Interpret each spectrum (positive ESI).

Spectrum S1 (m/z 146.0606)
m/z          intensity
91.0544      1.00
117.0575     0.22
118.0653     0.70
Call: The ion is C9H8NO+. (p = 1.00). Energy setting: 80.
Peaks: 91.0544 = C7H7+; 117.0575 = C8H7N+•; 118.0653 = C8H8N+

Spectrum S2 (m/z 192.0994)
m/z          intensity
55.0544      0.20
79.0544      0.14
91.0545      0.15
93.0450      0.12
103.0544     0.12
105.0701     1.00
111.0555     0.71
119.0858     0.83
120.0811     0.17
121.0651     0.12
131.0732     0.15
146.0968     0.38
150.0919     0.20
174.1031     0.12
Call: The ion is C11H14NO2+. (p = 0.92). Energy setting: 60.
Peaks: 55.0544 = C4H7+; 79.0544 = C6H7+; 91.0545 = C7H7+; 103.0544 = C8H7+; 105.0701 = C8H9+; 119.0858 = C9H11+; 120.0811 = C8H10N+; 121.0651 = C8H9O+; 131.0732 = C9H9N+•; 146.0968 = C10H12N+; 150.0919 = C9H12NO+

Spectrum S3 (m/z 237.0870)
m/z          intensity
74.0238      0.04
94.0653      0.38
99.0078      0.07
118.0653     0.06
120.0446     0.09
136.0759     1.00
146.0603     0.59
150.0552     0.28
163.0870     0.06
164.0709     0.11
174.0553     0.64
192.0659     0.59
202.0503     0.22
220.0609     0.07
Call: Level 2: Formylkynurenine | C11H12N2O4 | [M+H]+ | NC(CC(=O)c1ccccc1NC=O)C(=O)O. Energy setting: 30.
Peaks: 74.0238 = C2H4NO2+; 94.0653 = C6H8N+; 99.0078 = C4H3O3+; 118.0653 = C8H8N+; 120.0446 = C7H6NO+ (piece *c1ccccc1NC=O); 136.0759 = C8H10NO+; 146.0603 = C9H8NO+; 150.0552 = C8H8NO2+ (piece *C(=O)c1ccccc1NC=O); 163.0870 = C9H11N2O+; 164.0709 = C9H10NO2+ (piece *CC(=O)c1ccccc1NC=O); 174.0553 = C10H8NO2+; 192.0659 = C10H10NO3+; 202.0503 = C11H8NO3+; 220.0609 = C11H10NO4+

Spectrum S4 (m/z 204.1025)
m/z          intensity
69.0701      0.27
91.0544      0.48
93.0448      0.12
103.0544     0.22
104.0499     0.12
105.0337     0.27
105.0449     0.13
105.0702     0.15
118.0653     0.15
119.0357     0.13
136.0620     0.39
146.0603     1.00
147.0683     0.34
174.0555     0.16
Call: The ion is C12H14NO2+. (p = 0.90). Energy setting: 80.
Peaks: 69.0701 = C5H9+; 91.0544 = C7H7+; 103.0544 = C8H7+; 104.0499 = C7H6N+; 105.0337 = C7H5O+; 105.0702 = C8H9+; 118.0653 = C8H8N+; 146.0603 = C9H8NO+; 147.0683 = C9H9NO+•; 174.0555 = C10H8NO2+

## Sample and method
Sample origin: Bacteroides uniformis
Mass spectrometer: Thermo Orbitrap Exploris 480
Strain: strain G7
Medium: tryptic soy broth
Material: culture supernatant
This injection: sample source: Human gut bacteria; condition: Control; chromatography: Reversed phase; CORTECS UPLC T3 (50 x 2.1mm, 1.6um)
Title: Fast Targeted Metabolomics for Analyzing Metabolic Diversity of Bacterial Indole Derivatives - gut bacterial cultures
